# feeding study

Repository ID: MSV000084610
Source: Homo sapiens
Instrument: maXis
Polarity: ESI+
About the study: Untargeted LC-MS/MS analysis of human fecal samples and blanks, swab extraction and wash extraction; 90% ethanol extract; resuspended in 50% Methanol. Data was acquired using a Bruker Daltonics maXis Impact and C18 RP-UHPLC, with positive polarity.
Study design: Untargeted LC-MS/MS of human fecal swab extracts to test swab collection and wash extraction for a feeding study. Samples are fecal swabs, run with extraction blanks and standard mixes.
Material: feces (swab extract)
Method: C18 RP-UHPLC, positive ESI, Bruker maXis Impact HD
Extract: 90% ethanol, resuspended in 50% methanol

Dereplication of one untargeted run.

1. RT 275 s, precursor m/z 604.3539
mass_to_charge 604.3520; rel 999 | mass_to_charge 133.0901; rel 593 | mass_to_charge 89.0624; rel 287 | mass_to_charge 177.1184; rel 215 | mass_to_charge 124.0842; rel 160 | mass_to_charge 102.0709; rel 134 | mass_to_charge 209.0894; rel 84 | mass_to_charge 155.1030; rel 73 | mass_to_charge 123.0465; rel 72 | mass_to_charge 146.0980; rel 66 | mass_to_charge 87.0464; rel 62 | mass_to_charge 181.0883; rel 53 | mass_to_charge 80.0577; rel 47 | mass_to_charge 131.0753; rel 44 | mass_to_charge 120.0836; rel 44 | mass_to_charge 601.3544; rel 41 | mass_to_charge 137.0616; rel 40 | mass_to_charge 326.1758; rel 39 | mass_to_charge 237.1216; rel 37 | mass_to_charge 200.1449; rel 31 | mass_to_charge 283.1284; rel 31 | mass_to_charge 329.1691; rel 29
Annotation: No confident match or formula.

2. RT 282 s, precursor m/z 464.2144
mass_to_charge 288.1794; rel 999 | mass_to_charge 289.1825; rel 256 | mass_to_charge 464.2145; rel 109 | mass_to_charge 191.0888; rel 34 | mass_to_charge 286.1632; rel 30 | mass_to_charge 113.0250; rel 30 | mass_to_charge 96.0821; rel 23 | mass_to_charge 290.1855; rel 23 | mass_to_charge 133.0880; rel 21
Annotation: Unassigned.

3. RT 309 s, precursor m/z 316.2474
mass_to_charge 85.0286; rel 999; assignment C4H5O2+ | mass_to_charge 316.2452; rel 281; assignment C17H34NO4+ (precursor) | mass_to_charge 93.0713; rel 152 | mass_to_charge 257.1777; rel 151 | mass_to_charge 123.0827; rel 150 | mass_to_charge 99.0441; rel 133; assignment C5H7O2+ | mass_to_charge 95.0839; rel 132 | mass_to_charge 149.0590; rel 121; assignment C9H9O2+ | mass_to_charge 119.0853; rel 99; assignment C9H11+ | mass_to_charge 121.1009; rel 99; assignment C9H13+ | mass_to_charge 111.0827; rel 89 | mass_to_charge 105.0695; rel 82; assignment C8H9+ | mass_to_charge 157.1029; rel 77 | mass_to_charge 109.1032; rel 77 | mass_to_charge 144.1027; rel 75; assignment C7H14NO2+ | mass_to_charge 175.1073; rel 75 | mass_to_charge 139.0056; rel 68 | mass_to_charge 91.0513; rel 66 | mass_to_charge 97.0637; rel 66; assignment C6H9O+ | mass_to_charge 149.0970; rel 65; assignment C10H13O+ | mass_to_charge 199.1485; rel 64; assignment C15H19+ | mass_to_charge 140.1109; rel 59
Annotation: Composition C17H34NO4+; not identified further.

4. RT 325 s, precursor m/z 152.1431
mass_to_charge 135.1166; rel 999; assignment C10H15+ loss of NH3 | mass_to_charge 107.0852; rel 163; assignment C8H11+ loss of C2H7N | mass_to_charge 136.1204; rel 135 | mass_to_charge 93.0698; rel 98; assignment C7H9+ loss of C3H9N | mass_to_charge 81.0703; rel 65; assignment C6H9+ loss of C4H9N | mass_to_charge 94.0727; rel 61 | mass_to_charge 91.0520; rel 61 | mass_to_charge 104.0116; rel 57 | mass_to_charge 109.1000; rel 42 | mass_to_charge 79.0538; rel 37 | mass_to_charge 107.0473; rel 37
Annotation: Composition C10H18N+; not identified further. Class: Organonitrogen compounds.

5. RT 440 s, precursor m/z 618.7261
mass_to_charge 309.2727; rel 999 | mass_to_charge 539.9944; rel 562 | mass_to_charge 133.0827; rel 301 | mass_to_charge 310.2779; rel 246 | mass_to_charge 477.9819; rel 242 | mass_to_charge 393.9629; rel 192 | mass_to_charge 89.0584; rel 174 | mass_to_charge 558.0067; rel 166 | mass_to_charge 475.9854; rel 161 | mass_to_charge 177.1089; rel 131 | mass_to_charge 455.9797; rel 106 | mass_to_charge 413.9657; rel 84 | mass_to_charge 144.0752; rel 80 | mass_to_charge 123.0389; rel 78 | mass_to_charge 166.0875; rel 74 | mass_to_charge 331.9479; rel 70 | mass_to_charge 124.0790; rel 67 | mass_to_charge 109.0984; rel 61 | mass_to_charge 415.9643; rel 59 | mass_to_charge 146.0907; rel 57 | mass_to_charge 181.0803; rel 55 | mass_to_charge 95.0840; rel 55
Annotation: Unknown.

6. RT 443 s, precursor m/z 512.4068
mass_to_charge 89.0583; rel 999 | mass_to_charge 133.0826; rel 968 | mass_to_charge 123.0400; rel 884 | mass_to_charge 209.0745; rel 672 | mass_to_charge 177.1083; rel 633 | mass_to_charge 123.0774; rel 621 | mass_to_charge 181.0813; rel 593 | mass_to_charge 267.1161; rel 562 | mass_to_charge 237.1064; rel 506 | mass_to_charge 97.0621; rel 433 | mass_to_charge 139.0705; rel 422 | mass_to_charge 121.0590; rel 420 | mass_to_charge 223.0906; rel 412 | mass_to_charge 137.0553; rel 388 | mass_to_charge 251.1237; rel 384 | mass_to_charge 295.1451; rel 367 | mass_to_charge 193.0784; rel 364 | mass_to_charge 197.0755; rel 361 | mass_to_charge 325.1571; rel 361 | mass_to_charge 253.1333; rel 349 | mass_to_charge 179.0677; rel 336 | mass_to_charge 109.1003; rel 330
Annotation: No annotation.

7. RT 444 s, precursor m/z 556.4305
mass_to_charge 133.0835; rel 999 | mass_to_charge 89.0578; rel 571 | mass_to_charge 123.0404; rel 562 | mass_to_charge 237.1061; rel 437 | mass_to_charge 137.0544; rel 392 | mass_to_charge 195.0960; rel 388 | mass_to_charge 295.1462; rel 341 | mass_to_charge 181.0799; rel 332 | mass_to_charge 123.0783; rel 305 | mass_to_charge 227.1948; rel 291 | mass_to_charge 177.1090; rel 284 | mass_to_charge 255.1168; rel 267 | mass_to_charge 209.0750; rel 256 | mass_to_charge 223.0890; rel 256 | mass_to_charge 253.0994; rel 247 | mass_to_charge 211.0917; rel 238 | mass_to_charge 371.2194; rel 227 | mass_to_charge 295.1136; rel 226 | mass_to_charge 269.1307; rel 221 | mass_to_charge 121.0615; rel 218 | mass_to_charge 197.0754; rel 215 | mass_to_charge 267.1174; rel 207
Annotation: No confident match or formula.

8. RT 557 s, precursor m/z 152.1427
mass_to_charge 135.1158; rel 999; assignment C10H15+ loss of NH3 | mass_to_charge 136.1195; rel 165 | mass_to_charge 93.0693; rel 130; assignment C7H9+ loss of C3H9N | mass_to_charge 107.0847; rel 94; assignment C8H11+ loss of C2H7N | mass_to_charge 79.0532; rel 67; assignment C6H7+ loss of C4H11N | mass_to_charge 95.0503; rel 48 | mass_to_charge 91.0538; rel 42 | mass_to_charge 105.0689; rel 40 | mass_to_charge 81.0704; rel 33
Annotation: Composition C10H18N+; not identified further. Class: Organonitrogen compounds.

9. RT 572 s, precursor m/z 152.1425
mass_to_charge 135.1158; rel 999; assignment C10H15+ loss of NH3 | mass_to_charge 79.0545; rel 117; assignment C6H7+ loss of C4H11N | mass_to_charge 136.1186; rel 111 | mass_to_charge 107.0838; rel 96 | mass_to_charge 93.0697; rel 67; assignment C7H9+ loss of C3H9N | mass_to_charge 124.0740; rel 43 | mass_to_charge 106.0654; rel 32 | mass_to_charge 91.0547; rel 28 | mass_to_charge 105.0463; rel 24 | mass_to_charge 132.0791; rel 24
Annotation: Composition C10H18N+; not identified further. Class: Organonitrogen compounds.

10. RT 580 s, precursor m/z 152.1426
mass_to_charge 135.1159; rel 999; assignment C10H15+ loss of NH3 | mass_to_charge 136.1203; rel 156 | mass_to_charge 93.0690; rel 123; assignment C7H9+ loss of C3H9N | mass_to_charge 79.0544; rel 86; assignment C6H7+ loss of C4H11N | mass_to_charge 107.0872; rel 70 | mass_to_charge 91.0539; rel 40 | mass_to_charge 77.0396; rel 32 | mass_to_charge 152.1452; rel 30 | mass_to_charge 122.0827; rel 27 | mass_to_charge 108.0871; rel 26 | mass_to_charge 94.0736; rel 25
Annotation: Composition C10H18N+; not identified further. Class: Organonitrogen compounds.

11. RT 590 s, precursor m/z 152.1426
mass_to_charge 135.1164; rel 999; assignment C10H15+ loss of NH3 | mass_to_charge 93.0695; rel 150; assignment C7H9+ loss of C3H9N | mass_to_charge 136.1191; rel 142 | mass_to_charge 107.0857; rel 89; assignment C8H11+ loss of C2H7N | mass_to_charge 106.0635; rel 45 | mass_to_charge 91.0540; rel 45 | mass_to_charge 79.0551; rel 44; assignment C6H7+ loss of C4H11N | mass_to_charge 95.0849; rel 25 | mass_to_charge 95.0530; rel 23 | mass_to_charge 124.0757; rel 22 | mass_to_charge 94.0733; rel 22
Annotation: Composition C10H18N+; not identified further. Class: Organonitrogen compounds.

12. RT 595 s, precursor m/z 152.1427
mass_to_charge 135.1158; rel 999; assignment C10H15+ loss of NH3 | mass_to_charge 79.0541; rel 137; assignment C6H7+ loss of C4H11N | mass_to_charge 93.0700; rel 124; assignment C7H9+ loss of C3H9N | mass_to_charge 136.1199; rel 104 | mass_to_charge 107.0851; rel 89; assignment C8H11+ loss of C2H7N | mass_to_charge 137.1218; rel 30 | mass_to_charge 67.0542; rel 24 | mass_to_charge 124.0740; rel 23
Annotation: Composition C10H18N+; not identified further.

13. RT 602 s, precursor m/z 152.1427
mass_to_charge 135.1165; rel 999; assignment C10H15+ loss of NH3 | mass_to_charge 136.1203; rel 166 | mass_to_charge 93.0693; rel 128; assignment C7H9+ loss of C3H9N | mass_to_charge 107.0852; rel 116; assignment C8H11+ loss of C2H7N | mass_to_charge 91.0548; rel 63 | mass_to_charge 79.0549; rel 51; assignment C6H7+ loss of C4H11N | mass_to_charge 105.0694; rel 41 | mass_to_charge 152.1449; rel 26; assignment C10H18N+ (precursor)
Annotation: Composition C10H18N+; not identified further.

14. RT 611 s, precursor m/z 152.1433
mass_to_charge 135.1166; rel 999; assignment C10H15+ loss of NH3 | mass_to_charge 107.0857; rel 186; assignment C8H11+ loss of C2H7N | mass_to_charge 136.1198; rel 157 | mass_to_charge 93.0686; rel 128 | mass_to_charge 79.0543; rel 108; assignment C6H7+ loss of C4H11N | mass_to_charge 152.1425; rel 40; assignment C10H18N+ (precursor) | mass_to_charge 77.0378; rel 39 | mass_to_charge 95.0499; rel 33 | mass_to_charge 91.0506; rel 24 | mass_to_charge 106.0681; rel 24
Annotation: Composition C10H18N+; not identified further. Class: Organonitrogen compounds.

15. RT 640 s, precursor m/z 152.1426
mass_to_charge 135.1160; rel 999; assignment C10H15+ loss of NH3 | mass_to_charge 93.0703; rel 118; assignment C7H9+ loss of C3H9N | mass_to_charge 136.1191; rel 116 | mass_to_charge 107.0852; rel 105; assignment C8H11+ loss of C2H7N | mass_to_charge 91.0542; rel 69 | mass_to_charge 79.0539; rel 51; assignment C6H7+ loss of C4H11N | mass_to_charge 95.0850; rel 48; assignment C7H11+ loss of C3H7N | mass_to_charge 81.0699; rel 35
Annotation: Composition C10H18N+; not identified further. Class: Organonitrogen compounds.

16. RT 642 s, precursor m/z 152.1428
mass_to_charge 135.1169; rel 999; assignment C10H15+ loss of NH3 | mass_to_charge 107.0851; rel 133; assignment C8H11+ loss of C2H7N | mass_to_charge 136.1208; rel 117 | mass_to_charge 93.0699; rel 97; assignment C7H9+ loss of C3H9N | mass_to_charge 67.0544; rel 42; assignment C5H7+ loss of C5H11N | mass_to_charge 79.0552; rel 42; assignment C6H7+ loss of C4H11N | mass_to_charge 91.0539; rel 39 | mass_to_charge 95.0877; rel 21
Annotation: Composition C10H18N+; not identified further. Class: Organonitrogen compounds.

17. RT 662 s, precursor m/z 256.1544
mass_to_charge 137.0958; rel 999; assignment C9H13O+ | mass_to_charge 139.0760; rel 280; assignment C8H11O2+ | mass_to_charge 179.1062; rel 229; assignment C11H15O2+ loss of C2H7NO2 | mass_to_charge 109.1008; rel 178; assignment C8H13+ | mass_to_charge 123.0799; rel 176 | mass_to_charge 95.0848; rel 127; assignment C7H11+ | mass_to_charge 99.0445; rel 111; assignment C5H7O2+ | mass_to_charge 97.0646; rel 111; assignment C6H9O+ | mass_to_charge 138.0979; rel 107 | mass_to_charge 122.0715; rel 85 | mass_to_charge 107.0868; rel 84 | mass_to_charge 111.0458; rel 83 | mass_to_charge 109.0626; rel 76 | mass_to_charge 133.1017; rel 71; assignment C10H13+ | mass_to_charge 111.0817; rel 64 | mass_to_charge 100.0749; rel 62; assignment C5H10NO+ | mass_to_charge 110.1044; rel 53 | mass_to_charge 139.1114; rel 52; assignment C9H15O+ | mass_to_charge 93.0687; rel 50 | mass_to_charge 121.1012; rel 49; assignment C9H13+ | mass_to_charge 98.0595; rel 47; assignment C5H8NO+ | mass_to_charge 135.0798; rel 46; assignment C9H11O+
Annotation: Composition C13H22NO4+; not identified further.

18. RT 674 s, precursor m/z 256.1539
mass_to_charge 137.0959; rel 999; assignment C9H13O+ | mass_to_charge 123.0806; rel 318 | mass_to_charge 179.1056; rel 243; assignment C11H15O2+ loss of C2H7NO2 | mass_to_charge 109.1012; rel 206; assignment C8H13+ | mass_to_charge 139.0763; rel 193; assignment C8H11O2+ | mass_to_charge 138.0962; rel 141 | mass_to_charge 95.0862; rel 138; assignment C7H11+ | mass_to_charge 119.0849; rel 119; assignment C9H11+ | mass_to_charge 98.0621; rel 104 | mass_to_charge 97.0654; rel 95; assignment C6H9O+ | mass_to_charge 122.0727; rel 90 | mass_to_charge 107.0852; rel 79; assignment C8H11+ | mass_to_charge 105.0686; rel 74 | mass_to_charge 111.0809; rel 63; assignment C7H11O+ | mass_to_charge 111.0466; rel 59 | mass_to_charge 121.1002; rel 55; assignment C9H13+ | mass_to_charge 133.1019; rel 50; assignment C10H13+ | mass_to_charge 161.0939; rel 50 | mass_to_charge 91.0538; rel 50; assignment C7H7+ | mass_to_charge 67.0529; rel 49 | mass_to_charge 238.1449; rel 48; assignment C13H20NO3+ loss of H2O | mass_to_charge 180.1049; rel 44
Annotation: Composition C13H22NO4+; not identified further.

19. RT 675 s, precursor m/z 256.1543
mass_to_charge 137.0959; rel 999; assignment C9H13O+ | mass_to_charge 139.0743; rel 366; assignment C8H11O2+ | mass_to_charge 109.1015; rel 334; assignment C8H13+ | mass_to_charge 123.0801; rel 321 | mass_to_charge 179.1063; rel 175; assignment C11H15O2+ loss of C2H7NO2 | mass_to_charge 95.0847; rel 146; assignment C7H11+ | mass_to_charge 97.0649; rel 128; assignment C6H9O+ | mass_to_charge 93.0692; rel 110; assignment C7H9+ | mass_to_charge 138.0995; rel 98 | mass_to_charge 161.0954; rel 96; assignment C11H13O+ loss of C2H9NO3 | mass_to_charge 121.1010; rel 90; assignment C9H13+ | mass_to_charge 122.0713; rel 88 | mass_to_charge 119.0861; rel 81; assignment C9H11+ | mass_to_charge 98.0595; rel 80; assignment C5H8NO+ | mass_to_charge 109.0650; rel 77; assignment C7H9O+ | mass_to_charge 122.1013; rel 76 | mass_to_charge 159.1163; rel 75; assignment C12H15+ loss of CH7NO4 | mass_to_charge 107.0856; rel 73; assignment C8H11+ | mass_to_charge 111.0827; rel 73 | mass_to_charge 173.0939; rel 71 | mass_to_charge 111.0438; rel 66; assignment C6H7O2+ | mass_to_charge 133.1002; rel 66; assignment C10H13+
Annotation: Composition C13H22NO4+; not identified further.

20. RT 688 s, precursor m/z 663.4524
mass_to_charge 495.2657; rel 999; assignment C30H40O4P+ | mass_to_charge 551.3284; rel 610; assignment C34H48O4P+ | mass_to_charge 496.2688; rel 365 | mass_to_charge 607.3925; rel 352; assignment C38H56O4P+ loss of C4H8 | mass_to_charge 439.2038; rel 346; assignment C26H32O4P+ | mass_to_charge 552.3319; rel 267 | mass_to_charge 663.4547; rel 152; assignment C42H64O4P+ (precursor) | mass_to_charge 608.3919; rel 130 | mass_to_charge 383.1425; rel 100; assignment C22H24O4P+ | mass_to_charge 440.2064; rel 78 | mass_to_charge 123.0412; rel 61 | mass_to_charge 123.0805; rel 56 | mass_to_charge 329.1563; rel 54 | mass_to_charge 497.2693; rel 49 | mass_to_charge 124.0855; rel 42 | mass_to_charge 553.3345; rel 38 | mass_to_charge 609.4000; rel 36 | mass_to_charge 197.0795; rel 36 | mass_to_charge 97.0644; rel 32 | mass_to_charge 384.1478; rel 32 | mass_to_charge 137.0592; rel 31 | mass_to_charge 341.1564; rel 29
Annotation: C42H63O4P, seen as [M+H]+. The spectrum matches Tris(2,4-di-tert-butylphenyl)phosphate, CC(C)(C)c1ccc(OP(=O)(Oc2ccc(C(C)(C)C)cc2C(C)(C)C)Oc2ccc(C(C)(C)C)cc2C(C)(C)C)c(C(C)(C)C)c1 (MSI level 2). Class: Organic acids and derivatives > Organic phosphoric acids and derivatives.

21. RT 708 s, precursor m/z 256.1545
mass_to_charge 137.0963; rel 999; assignment C9H13O+ | mass_to_charge 109.1004; rel 326; assignment C8H13+ | mass_to_charge 95.0855; rel 184; assignment C7H11+ | mass_to_charge 139.0753; rel 170; assignment C8H11O2+ | mass_to_charge 123.0793; rel 153 | mass_to_charge 179.1037; rel 107 | mass_to_charge 107.0857; rel 102; assignment C8H11+ | mass_to_charge 111.0807; rel 100; assignment C7H11O+ | mass_to_charge 121.1009; rel 94; assignment C9H13+ | mass_to_charge 97.0655; rel 90; assignment C6H9O+ | mass_to_charge 122.0963; rel 85; assignment C8H12N+ | mass_to_charge 105.0689; rel 79; assignment C8H9+ | mass_to_charge 133.1014; rel 62; assignment C10H13+ | mass_to_charge 256.1534; rel 62; assignment C13H22NO4+ (precursor) | mass_to_charge 99.0443; rel 52; assignment C5H7O2+ | mass_to_charge 125.0594; rel 52; assignment C7H9O2+ | mass_to_charge 151.1087; rel 50 | mass_to_charge 122.0727; rel 47 | mass_to_charge 157.1033; rel 46 | mass_to_charge 109.0650; rel 45; assignment C7H9O+ | mass_to_charge 173.0997; rel 45 | mass_to_charge 161.1297; rel 44
Annotation: Composition C13H22NO4+; not identified further.

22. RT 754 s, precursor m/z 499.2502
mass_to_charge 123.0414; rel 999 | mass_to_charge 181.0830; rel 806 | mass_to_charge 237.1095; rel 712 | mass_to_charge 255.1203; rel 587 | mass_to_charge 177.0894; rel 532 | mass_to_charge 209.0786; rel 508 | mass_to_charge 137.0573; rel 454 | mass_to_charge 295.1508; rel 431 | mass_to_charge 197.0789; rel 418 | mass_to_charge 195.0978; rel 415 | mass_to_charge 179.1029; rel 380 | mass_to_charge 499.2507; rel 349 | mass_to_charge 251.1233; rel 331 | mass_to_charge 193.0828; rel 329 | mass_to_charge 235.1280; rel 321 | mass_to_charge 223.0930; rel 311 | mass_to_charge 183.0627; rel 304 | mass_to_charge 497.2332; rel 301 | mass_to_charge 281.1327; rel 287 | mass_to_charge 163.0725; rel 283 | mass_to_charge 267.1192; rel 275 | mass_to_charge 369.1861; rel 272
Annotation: Not annotated.

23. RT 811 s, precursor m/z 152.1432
mass_to_charge 135.1168; rel 999; assignment C10H15+ loss of NH3 | mass_to_charge 107.0850; rel 199; assignment C8H11+ loss of C2H7N | mass_to_charge 136.1181; rel 137 | mass_to_charge 93.0702; rel 122; assignment C7H9+ loss of C3H9N | mass_to_charge 152.1403; rel 61 | mass_to_charge 95.0862; rel 55; assignment C7H11+ loss of C3H7N | mass_to_charge 105.0687; rel 53 | mass_to_charge 79.0544; rel 52; assignment C6H7+ loss of C4H11N | mass_to_charge 71.9303; rel 48 | mass_to_charge 124.0737; rel 44
Annotation: Composition C10H18N+; not identified further. Class: Organonitrogen compounds.
